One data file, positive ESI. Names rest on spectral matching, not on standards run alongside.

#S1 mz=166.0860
120.081 [10000] [C8H10N+ phenylalanine immonium]
103.055 [8291] [C8H7+ (CH5NO2 lost)]
121.084 [1394]
104.058 [873]
102.047 [555]
91.054 [541] [C7H7+ benzyl/tropylium]
119.073 [479]
93.071 [417] [C7H9+ from *Cc1ccccc1]
118.066 [371] [C8H8N+ (CH4O2 lost)]
107.047 [280]
164.106 [155]
105.057 [120]
130.066 [103]
What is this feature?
[M+H]+ of Phenylalanine (C9H11NO2); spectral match. NC(Cc1ccccc1)C(=O)O. RT 0.6 min.

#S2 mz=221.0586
185.080 [10000] [C10H9N4+ (HCl lost)]
186.088 [9971]
108.068 [7285]
221.057 [3701] [C10H10ClN4+ precursor]
107.061 [3127] [C6H7N2+ (C4H3ClN2 lost)]
120.079 [2524] [C8H10N+ (C2ClN3 lost)]
159.079 [1637]
175.085 [1426]
108.044 [1389]
169.064 [1301]
146.060 [1288]
133.058 [1142]
142.083 [1113]
187.091 [1077]
178.086 [1055]
124.077 [1018]
110.072 [1003]
170.065 [953]
122.098 [938]
177.068 [938]
115.053 [931]
103.055 [923] [C8H7+ (C2H3ClN4 lost)]
Annotation?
Ion C10H10ClN4+, likely [M+H]+ of C10H9ClN4; structure open. RT 0.7 min.

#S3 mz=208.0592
162.055 [10000] [C9H8NO2+ (CH2O2 lost)]
144.044 [7925] [C9H6NO+ (CH2O2 + H2O lost)]
163.058 [2089]
148.040 [1975] [C8H6NO2+ (C2H4O2 lost)]
145.047 [1495]
116.051 [1235]
134.062 [895]
107.048 [746] [C7H7O+ (C3H3NO3 lost)]
106.065 [627] [C7H8N+ (C3H2O4 lost)]
133.061 [543]
160.039 [486] [C9H6NO2+ (CH4O2 lost)]
117.057 [468]
108.043 [376]
120.044 [367]
131.076 [349]
118.069 [346]
110.066 [340]
133.078 [340]
153.083 [340]
146.060 [334]
147.088 [325]
164.064 [295]
What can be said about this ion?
Ion C10H10NO4+, likely [M+H]+ of C10H9NO4; structure open. Likely class: Indoles and derivatives. RT 0.8 min.
Chance of each structure for C10H9NO4 [M+H]+: 2-(7-hydroxy-2-oxo-1,3-dihydroindol-3-yl)acetic acid, O=C(O)CC1C(=O)Nc2c(O)cccc21: 14%; 2-(6-hydroxy-2-oxo-1,3-dihydroindol-3-yl)acetic acid, O=C(O)CC1C(=O)Nc2cc(O)ccc21: 5%; 2-(5-hydroxy-2-oxo-1,3-dihydroindol-3-yl)acetic acid, O=C(O)CC1C(=O)Nc2ccc(O)cc21 (in silico): 3%; not listed: 78%

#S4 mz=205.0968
118.065 [10000] [C8H8N+ (C3H5NO2 lost)]
146.060 [9536] [C9H8NO+ (C2H5NO lost)]
143.072 [4954]
162.054 [4617]
144.080 [4104] [C10H10N+ (CH3NO2 lost)]
144.044 [3640]
132.080 [2949] [C9H10N+ (C2H3NO2 lost)]
130.066 [2837] [C9H8N+ (C2H5NO2 lost)]
170.060 [2766] [C11H8NO+ (H2O + NH3 lost)]
115.055 [2722] [C9H7+ (C2H6N2O2 lost)]
117.059 [2708]
188.069 [2375] [C11H10NO2+ (NH3 lost)]
142.065 [1954] [C10H8N+ (CH5NO2 lost)]
119.068 [1448]
147.063 [1278]
159.092 [1218] [C10H11N2+ (CH2O2 lost)]
148.037 [1029]
127.054 [654] [C10H7+ (CH6N2O2 lost)]
145.083 [568]
120.080 [547]
116.060 [544]
132.047 [461]
Identity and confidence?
Formula C11H12N2O2, ion [M+H]+. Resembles Tryptophan (NC(Cc1c[nH]c2ccccc12)C(=O)O) but not peak for peak; possibly an isomer. RT 0.9 min.

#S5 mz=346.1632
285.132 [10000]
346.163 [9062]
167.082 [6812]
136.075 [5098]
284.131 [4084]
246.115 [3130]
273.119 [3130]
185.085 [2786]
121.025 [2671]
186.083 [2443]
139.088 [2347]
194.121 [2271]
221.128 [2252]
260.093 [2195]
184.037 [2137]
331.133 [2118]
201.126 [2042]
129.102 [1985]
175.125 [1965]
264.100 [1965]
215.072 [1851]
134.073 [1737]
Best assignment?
Unknown. RT 1.2 min.

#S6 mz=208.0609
162.055 [10000] [C9H8NO2+ (CH2O2 lost)]
144.044 [3196] [C9H6NO+ (CH2O2 + H2O lost)]
116.050 [2115] [C8H6N+ (C2H4O4 lost)]
163.057 [1501]
148.037 [1431]
134.059 [1421] [C8H8NO+ (C2H2O3 lost)]
145.048 [688]
164.056 [417]
121.036 [411]
142.053 [395]
163.121 [389]
149.039 [360]
117.048 [334]
93.057 [290]
189.062 [290]
134.017 [249]
168.087 [220]
148.090 [217]
133.049 [213]
161.918 [213]
89.040 [210]
138.014 [210]
What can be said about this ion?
Ion C10H10NO4+, likely [M+H]+ of C10H9NO4; structure open. RT 2.1 min.
Chance of each structure for C10H9NO4 [M+H]+: 2-(7-hydroxy-2-oxo-1,3-dihydroindol-3-yl)acetic acid, O=C(O)CC1C(=O)Nc2c(O)cccc21: 14%; 2-(6-hydroxy-2-oxo-1,3-dihydroindol-3-yl)acetic acid, O=C(O)CC1C(=O)Nc2cc(O)ccc21: 5%; 2-(5-hydroxy-2-oxo-1,3-dihydroindol-3-yl)acetic acid, O=C(O)CC1C(=O)Nc2ccc(O)cc21 (in silico): 3%; not listed: 78%

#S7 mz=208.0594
162.055 [10000] [C9H8NO2+ (CH2O2 lost)]
144.044 [4031] [C9H6NO+ (CH2O2 + H2O lost)]
116.049 [2141] [C8H6N+ (C2H4O4 lost)]
134.060 [2030] [C8H8NO+ (C2H2O3 lost)]
163.058 [1512]
148.036 [666]
145.045 [558]
107.049 [535] [C7H7O+ (C3H3NO3 lost)]
117.059 [503]
164.109 [390]
121.067 [358]
196.060 [349]
119.046 [305]
110.066 [233]
163.993 [233]
114.059 [230]
106.063 [224]
135.065 [224]
155.000 [224]
153.053 [221]
90.063 [215]
104.054 [209]
Which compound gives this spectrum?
Ion C10H10NO4+, likely [M+H]+ of C10H9NO4; structure open. RT 2.2 min.
Chance of each structure for C10H9NO4 [M+H]+: 2-(7-hydroxy-2-oxo-1,3-dihydroindol-3-yl)acetic acid, O=C(O)CC1C(=O)Nc2c(O)cccc21: 14%; 2-(6-hydroxy-2-oxo-1,3-dihydroindol-3-yl)acetic acid, O=C(O)CC1C(=O)Nc2cc(O)ccc21: 5%; 2-(5-hydroxy-2-oxo-1,3-dihydroindol-3-yl)acetic acid, O=C(O)CC1C(=O)Nc2ccc(O)cc21 (in silico): 3%; not listed: 78%

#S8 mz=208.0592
162.054 [10000] [C9H8NO2+ (CH2O2 lost)]
144.044 [5513] [C9H6NO+ (CH2O2 + H2O lost)]
134.058 [2520]
116.048 [2130] [C8H6N+ (C2H4O4 lost)]
163.057 [1412]
148.039 [1178] [C8H6NO2+ (C2H4O2 lost)]
145.047 [611]
117.054 [567]
107.048 [442] [C7H7O+ (C3H3NO3 lost)]
106.066 [380]
135.061 [380]
149.043 [333]
136.080 [291]
132.057 [273]
133.051 [244]
193.099 [221]
122.048 [219]
91.045 [216]
155.046 [213]
143.930 [211]
153.078 [208]
147.011 [206]
Which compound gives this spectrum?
Ion C10H10NO4+, likely [M+H]+ of C10H9NO4; structure open. Likely class: Indoles and derivatives. RT 2.2 min.
Chance of each structure for C10H9NO4 [M+H]+: 2-(7-hydroxy-2-oxo-1,3-dihydroindol-3-yl)acetic acid, O=C(O)CC1C(=O)Nc2c(O)cccc21: 14%; 2-(6-hydroxy-2-oxo-1,3-dihydroindol-3-yl)acetic acid, O=C(O)CC1C(=O)Nc2cc(O)ccc21: 5%; 2-(5-hydroxy-2-oxo-1,3-dihydroindol-3-yl)acetic acid, O=C(O)CC1C(=O)Nc2ccc(O)cc21 (in silico): 3%; not listed: 78%

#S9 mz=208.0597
162.053 [10000] [C9H8NO2+ (CH2O2 lost)]
144.044 [4893] [C9H6NO+ (CH2O2 + H2O lost)]
116.049 [2286] [C8H6N+ (C2H4O4 lost)]
134.059 [1416] [C8H8NO+ (C2H2O3 lost)]
148.039 [1203] [C8H6NO2+ (C2H4O2 lost)]
163.057 [1178]
145.049 [470]
106.065 [335]
117.054 [303]
92.050 [288]
162.015 [270]
149.043 [263]
107.051 [193]
75.044 [187]
135.065 [187]
110.063 [180]
96.045 [175]
160.107 [166]
147.093 [164]
89.044 [157]
95.072 [155]
94.028 [153]
Annotation?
Ion C10H10NO4+, likely [M+H]+ of C10H9NO4; structure open. Likely class: Indoles and derivatives. RT 2.3 min.
Chance of each structure for C10H9NO4 [M+H]+: 2-(7-hydroxy-2-oxo-1,3-dihydroindol-3-yl)acetic acid, O=C(O)CC1C(=O)Nc2c(O)cccc21: 14%; 2-(6-hydroxy-2-oxo-1,3-dihydroindol-3-yl)acetic acid, O=C(O)CC1C(=O)Nc2cc(O)ccc21: 5%; 2-(5-hydroxy-2-oxo-1,3-dihydroindol-3-yl)acetic acid, O=C(O)CC1C(=O)Nc2ccc(O)cc21 (in silico): 3%; not listed: 78%

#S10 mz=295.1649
295.165 [10000] [C15H23N2O4+ precursor]
195.112 [8237] [C10H15N2O2+ (C5H8O2 lost)]
133.076 [2177] [C8H9N2+ (C7H14O4 lost)]
197.127 [1348] [C10H17N2O2+ (C5H6O2 lost)]
177.102 [1118] [C10H13N2O+ (C5H10O3 lost)]
101.060 [931] [C5H9O2+ (C10H14N2O2 lost)]
120.080 [854] [C8H10N+ (C7H13NO4 lost)]
196.115 [851]
136.075 [759] [C8H10NO+ (C7H13NO3 lost)]
95.060 [471] [C5H7N2+]
97.076 [369] [C5H9N2+ (C10H14O4 lost)]
165.053 [333] [C9H9O3+ (C6H14N2O lost)]
149.105 [314]
176.111 [314]
108.066 [295]
179.118 [288]
175.115 [282]
207.110 [276]
121.073 [272]
107.059 [262]
139.038 [257]
151.118 [249]
What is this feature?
The ion is C15H23N2O4+. RT 2.6 min.

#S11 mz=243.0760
197.071 [10000] [C12H9N2O+ (CH2O2 lost)]
215.081 [7119] [C12H11N2O2+ (CO lost)]
170.059 [2749] [C11H8NO+ (C2H3NO2 lost)]
198.074 [1372]
216.084 [1191]
142.065 [721] [C10H8N+ (C3H3NO3 lost)]
169.077 [700] [C11H9N2+ (C2H2O3 lost)]
225.065 [609] [C13H9N2O2+ (H2O lost)]
179.061 [592] [C12H7N2+ (CH2O2 + H2O lost)]
180.065 [552]
243.078 [472] [C13H11N2O3+ precursor]
171.062 [369]
115.054 [320]
196.063 [320]
195.056 [293]
215.131 [282]
152.048 [248]
217.089 [203]
116.053 [180]
140.048 [173]
158.059 [158]
168.069 [155]
Best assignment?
Ion C13H11N2O3+, likely [M+H]+ of C13H10N2O3; structure open. RT 2.6 min.
Chance of each structure for C13H10N2O3 [M+H]+: Cc1nc(C(=O)O)cc2c1[nH]c1ccc(O)cc12 (in silico): 8%; 5-(6-hydroxy-1H-indol-3-yl)-1H-pyrrole-2-carboxylic acid, O=C(O)c1ccc(-c2c[nH]c3cc(O)ccc23)[nH]1: 4%; Cc1nc(C(=O)O)cc2c1[nH]c1cc(O)ccc12 (in silico): 3%; 5-(4-hydroxy-1H-indol-3-yl)-1H-pyrrole-2-carboxylic acid, O=C(O)c1ccc(-c2c[nH]c3cccc(O)c23)[nH]1: 3%; not listed: 82%

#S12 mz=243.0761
197.070 [10000] [C12H9N2O+ (CH2O2 lost)]
215.081 [5371] [C12H11N2O2+ (CO lost)]
170.059 [2588] [C11H8NO+ (C2H3NO2 lost)]
198.073 [1466]
216.082 [1177]
179.059 [717] [C12H7N2+ (CH2O2 + H2O lost)]
180.060 [506]
169.074 [457]
243.073 [450] [C13H11N2O3+ precursor]
225.065 [414] [C13H9N2O2+ (H2O lost)]
171.061 [400]
196.064 [315]
152.049 [297]
195.055 [292]
142.066 [291]
168.066 [256]
115.052 [240]
169.047 [227]
226.061 [216]
199.076 [211]
144.044 [203]
143.049 [188]
Which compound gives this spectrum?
Ion C13H11N2O3+, likely [M+H]+ of C13H10N2O3; structure open. RT 2.6 min.
Chance of each structure for C13H10N2O3 [M+H]+: Cc1nc(C(=O)O)cc2c1[nH]c1ccc(O)cc12 (in silico): 8%; 5-(6-hydroxy-1H-indol-3-yl)-1H-pyrrole-2-carboxylic acid, O=C(O)c1ccc(-c2c[nH]c3cc(O)ccc23)[nH]1: 4%; Cc1nc(C(=O)O)cc2c1[nH]c1cc(O)ccc12 (in silico): 3%; 5-(4-hydroxy-1H-indol-3-yl)-1H-pyrrole-2-carboxylic acid, O=C(O)c1ccc(-c2c[nH]c3cccc(O)c23)[nH]1: 3%; not listed: 82%

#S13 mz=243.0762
197.071 [10000] [C12H9N2O+ (CH2O2 lost)]
215.081 [5923] [C12H11N2O2+ (CO lost)]
170.058 [2502] [C11H8NO+ (C2H3NO2 lost)]
198.072 [1337]
169.075 [1149] [C11H9N2+ (C2H2O3 lost)]
179.060 [950] [C12H7N2+ (CH2O2 + H2O lost)]
142.064 [591] [C10H8N+ (C3H3NO3 lost)]
216.084 [565]
243.079 [510]
180.060 [504]
171.061 [462]
115.053 [371]
195.053 [320]
225.064 [317]
152.049 [283]
91.054 [268]
140.049 [257]
168.067 [238]
181.077 [229]
143.058 [227]
166.094 [226]
144.053 [221]
What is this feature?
The ion is C13H11N2O3+. RT 2.7 min.

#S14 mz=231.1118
158.096 [10000] [C11H12N+ (C2H3NO2 lost)]
143.072 [6309]
168.080 [4255] [C12H10N+ (CH5NO2 lost)]
130.064 [3293] [C9H8N+ (C4H7NO2 lost)]
144.078 [2725]
156.079 [2262] [C11H10N+ (C2H5NO2 lost)]
157.087 [2006]
169.085 [1501]
154.065 [1387] [C11H8N+ (C2H7NO2 lost)]
146.059 [1379] [C9H8NO+ (C4H7NO lost)]
159.099 [1295]
167.074 [1285]
117.058 [1057]
155.071 [894]
118.065 [822] [C8H8N+ (C5H7NO2 lost)]
188.072 [724]
142.066 [706] [C10H8N+ (C3H7NO2 lost)]
103.055 [590]
163.036 [554]
196.104 [500]
189.077 [474]
147.040 [471]
Which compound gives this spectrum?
[M+H]+ of C13H14N2O2. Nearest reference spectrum Tetrahydroharman-3-carboxylic acid, c1ccc2[nH]c3c(c2c1)CC(C(=O)O)NC3C; the fit is partial, so an isomer is as likely. RT 2.7 min.

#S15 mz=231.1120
158.096 [10000] [C11H12N+ (C2H3NO2 lost)]
143.073 [6465]
168.080 [3730] [C12H10N+ (CH5NO2 lost)]
130.065 [2196] [C9H8N+ indolylmethyl (quinolinium)]
144.078 [2148]
154.065 [1689] [C11H8N+ (C2H7NO2 lost)]
156.081 [1672] [C11H10N+ (C2H5NO2 lost)]
146.058 [1481] [C9H8NO+ (C4H7NO lost)]
157.087 [1299]
167.071 [1176]
159.099 [1107]
169.084 [1018]
118.066 [890]
155.070 [873]
142.064 [470] [C10H8N+ (C3H7NO2 lost)]
128.051 [420]
115.055 [410]
172.076 [373]
141.067 [360]
117.061 [332]
131.068 [327]
170.062 [324]
Best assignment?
Putatively Tetrahydroharman-3-carboxylic acid (C13H14N2O2, [M+H]+): c1ccc2c3c([nH]c2c1)C(C)NC(C(=O)O)C3. (Harmala alkaloids). RT 2.7 min.

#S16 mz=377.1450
243.087 [10000]
377.145 [4419] [C17H21N4O6+ precursor]
172.088 [2467]
216.075 [1476] [C11H10N3O2+ (C6H11NO4 lost)]
244.089 [1440]
200.082 [741] [C11H10N3O+ (C6H11NO5 lost)]
198.066 [710] [C11H8N3O+ (C6H13NO5 lost)]
359.135 [538]
173.088 [403]
120.082 [390]
217.079 [365]
245.088 [323] [C8H13N4O5+ (C9H8O lost)]
136.074 [315]
233.165 [257]
129.105 [255]
201.082 [251]
277.116 [248]
159.093 [223]
279.134 [222]
219.094 [217]
261.124 [217]
198.112 [206]
What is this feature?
Tentative: Riboflavin (C17H20N4O6, [M+H]+), Cc1cc2nc3c(=O)[nH]c(=O)nc-3n(CC(O)C(O)C(O)CO)c2cc1C, or a close isomer. RT 3.2 min.

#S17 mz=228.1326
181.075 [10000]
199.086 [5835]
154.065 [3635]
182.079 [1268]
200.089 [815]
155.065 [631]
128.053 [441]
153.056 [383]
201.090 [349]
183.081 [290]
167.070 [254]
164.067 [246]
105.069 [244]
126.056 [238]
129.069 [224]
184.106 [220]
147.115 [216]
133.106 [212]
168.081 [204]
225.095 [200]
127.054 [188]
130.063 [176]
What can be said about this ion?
Unknown. RT 3.4 min.

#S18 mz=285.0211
108.045 [10000] [C6H6NO+ (C4H4ClN3OS lost)]
156.011 [7085] [C6H6NO2S+ from *S(=O)(=O)c1ccc(N)cc1]
92.050 [1935] [C6H6N+ from *c1ccc(N)cc1]
130.016 [1339] [C4H5ClN3+ from *Nc1ccc(Cl)nn1]
109.048 [775]
157.013 [770]
132.013 [508]
158.010 [357]
285.023 [305] [C10H10ClN4O2S+ precursor]
93.054 [293]
184.073 [209]
110.062 [207]
161.132 [165]
131.018 [135]
182.018 [132]
106.065 [128]
135.081 [125]
159.115 [124]
219.041 [119]
116.066 [111]
201.055 [109]
233.169 [103]
What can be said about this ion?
C10H9ClN4O2S, seen as [M+H]+. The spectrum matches Sulfachloropyridazine, Nc1ccc(S(=O)(=O)Nc2ccc(Cl)nn2)cc1 (MSI level 2). RT 3.6 min.

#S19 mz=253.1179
161.107 [10000] [C10H13N2+ (C2H4O4 lost)]
147.091 [8564] [C9H11N2+ (C3H6O4 lost)]
235.108 [7539] [C12H15N2O3+ (H2O lost)]
207.111 [5537] [C11H15N2O2+ (CH2O2 lost)]
162.112 [2046]
165.102 [1989] [C9H13N2O+ (C3H4O3 lost)]
189.101 [1715] [C11H13N2O+ (CH2O2 + H2O lost)]
175.087 [1605] [C10H11N2O+ (C2H6O3 lost)]
217.097 [1539] [C12H13N2O2+ (2 H2O lost)]
236.110 [1318]
148.094 [1261]
193.096 [1065] [C10H13N2O2+ (C2H4O2 lost)]
133.075 [941] [C8H9N2+ (C4H8O4 lost)]
145.076 [930] [C9H9N2+ (C3H8O4 lost)]
208.117 [909]
146.082 [842]
253.117 [515] [C12H17N2O4+ precursor]
120.079 [466] [C8H10N+ (C4H7NO4 lost)]
132.068 [456]
161.070 [411] [C9H9N2O+ (C3H8O3 lost)]
134.082 [390]
179.082 [378]
Identity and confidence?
Ion C12H17N2O4+, likely [M+H]+ of C12H16N2O4; structure open. RT 3.7 min.
Chance of each structure for C12H16N2O4 [M+H]+: 3-ethyl-2,5-pyrazinedipropanoic acid, CCc1nc(CCC(=O)O)cnc1CCC(=O)O: 43%; Cc1nc(CCC(=O)O)c(C)nc1CCC(=O)O: 11%; O=C(O)CCCc1cnc(CCCC(=O)O)cn1 (in silico): 3%; not listed: 43%

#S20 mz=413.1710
291.098 [10000] [C14H15N2O5+ (C8H10O lost)]
190.086 [9814] [C11H12NO2+]
245.091 [4014] [C13H13N2O3+ (C9H12O3 lost)]
133.065 [2421] [C9H9O+]
144.080 [2170] [C10H10N+]
172.076 [1906] [C11H10NO+]
191.089 [1829]
292.100 [1481]
217.097 [1469] [C12H13N2O2+ (C10H12O4 lost)]
235.108 [1394] [C12H15N2O3+ (C10H10O3 lost)]
164.070 [1125] [C9H10NO2+]
176.072 [1049]
132.081 [946] [C9H10N+]
218.081 [936] [C12H12NO3+ (C10H13NO3 lost)]
118.066 [894] [C8H8N+]
130.065 [856] [C9H8N+]
146.096 [854] [C10H12N+]
115.054 [834] [C9H7+]
117.071 [828] [C9H9+]
227.080 [705] [C13H11N2O2+ (C9H14O4 lost)]
200.071 [699] [C12H10NO2+]
173.108 [695] [C11H13N2+]
Best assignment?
Ion C22H25N2O6+, likely [M+H]+ of C22H24N2O6; structure open. Likely class: Carboxylic acids and derivatives. RT 3.8 min.
Chance of each structure for C22H24N2O6 [M+H]+: O=C(O)CN1C(=O)C(NC(CC(O)c2ccccc2)C(=O)O)CCc2ccccc21 (in silico): 21%; not listed: 79%

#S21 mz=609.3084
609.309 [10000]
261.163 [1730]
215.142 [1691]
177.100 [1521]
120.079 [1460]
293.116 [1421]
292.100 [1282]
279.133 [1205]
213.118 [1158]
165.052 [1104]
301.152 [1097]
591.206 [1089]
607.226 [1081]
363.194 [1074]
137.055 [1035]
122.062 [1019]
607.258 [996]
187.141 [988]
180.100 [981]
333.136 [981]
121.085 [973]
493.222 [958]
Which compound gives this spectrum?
Unknown. RT 3.9 min.

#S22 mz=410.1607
410.160 [10000] [C23H24NO6+ precursor]
392.150 [3933] [C23H22NO5+ (H2O lost)]
285.100 [2041]
272.092 [1288] [C15H14NO4+ (C8H10O2 lost)]
393.151 [1098]
374.138 [1030] [C23H20NO4+ (2 H2O lost)]
273.099 [631]
254.082 [544] [C15H12NO3+ (C8H12O3 lost)]
286.101 [390]
242.081 [362] [C14H12NO3+ (C9H12O3 lost)]
259.085 [326]
267.090 [310]
284.092 [271] [C16H14NO4+ (C7H10O2 lost)]
375.145 [258]
120.081 [229] [C8H10N+]
302.103 [229] [C16H16NO5+ (C7H8O lost)]
394.154 [192]
150.055 [180] [C8H8NO2+]
260.089 [169] [C14H14NO4+ (C9H10O2 lost)]
255.085 [138]
268.099 [135]
270.079 [134]
Annotation?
Ion C23H24NO6+, likely [M+H]+ of C23H23NO6; structure open. RT 4.4 min.

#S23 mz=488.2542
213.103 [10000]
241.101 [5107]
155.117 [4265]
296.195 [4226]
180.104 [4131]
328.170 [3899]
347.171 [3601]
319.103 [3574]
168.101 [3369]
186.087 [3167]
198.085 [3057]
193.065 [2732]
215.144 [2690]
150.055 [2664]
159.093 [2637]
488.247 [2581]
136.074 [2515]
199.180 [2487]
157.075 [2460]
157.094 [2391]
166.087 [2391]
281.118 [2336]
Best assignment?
No confident match or formula. RT 4.5 min.

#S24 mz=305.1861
180.102 [10000] [C10H14NO2+ (C7H11NO lost)]
138.090 [2332] [C8H12NO+ (C9H13NO2 lost)]
245.164 [1958] [C15H21N2O+ (C2H4O2 lost)]
108.081 [1479] [C7H10N+ (C10H15NO3 lost)]
124.075 [1401] [C7H10NO+ (C10H15NO2 lost)]
120.080 [1193] [C8H10N+ (C9H15NO3 lost)]
166.085 [1175] [C9H12NO2+ (C8H13NO lost)]
121.088 [1116]
181.104 [977]
162.091 [839] [C10H12NO+ (C7H13NO2 lost)]
122.095 [560] [C8H12N+ (C9H13NO3 lost)]
217.170 [422] [C14H21N2+ (C3H4O3 lost)]
134.095 [413] [C9H12N+ (C8H13NO3 lost)]
246.170 [395]
110.096 [363]
168.099 [329]
167.092 [307]
95.085 [266]
231.127 [248]
107.072 [245]
186.128 [243]
228.133 [240]
Annotation?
The ion is C17H25N2O3+. RT 4.5 min.

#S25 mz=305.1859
180.102 [10000] [C10H14NO2+ (C7H11NO lost)]
245.164 [1705] [C15H21N2O+ (C2H4O2 lost)]
108.081 [1675] [C7H10N+ (C10H15NO3 lost)]
124.076 [1632] [C7H10NO+ (C10H15NO2 lost)]
138.091 [1548] [C8H12NO+ (C9H13NO2 lost)]
166.086 [1459] [C9H12NO2+ (C8H13NO lost)]
120.080 [1171] [C8H10N+ (C9H15NO3 lost)]
121.089 [1092]
181.105 [1077]
162.091 [861] [C10H12NO+ (C7H13NO2 lost)]
167.092 [533]
95.087 [339]
122.095 [323]
231.123 [277]
200.144 [265]
217.170 [265]
246.166 [258]
125.079 [239]
139.096 [195]
232.136 [195]
107.074 [193]
110.098 [189]
Annotation?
The ion is C17H25N2O3+. RT 4.6 min.

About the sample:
Listed for the study as a whole: Homo sapiens, Rattus norvegicus
MS platform: maXis
Preparation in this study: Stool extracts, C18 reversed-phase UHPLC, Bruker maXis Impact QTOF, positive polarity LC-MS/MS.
Material: stool
Method: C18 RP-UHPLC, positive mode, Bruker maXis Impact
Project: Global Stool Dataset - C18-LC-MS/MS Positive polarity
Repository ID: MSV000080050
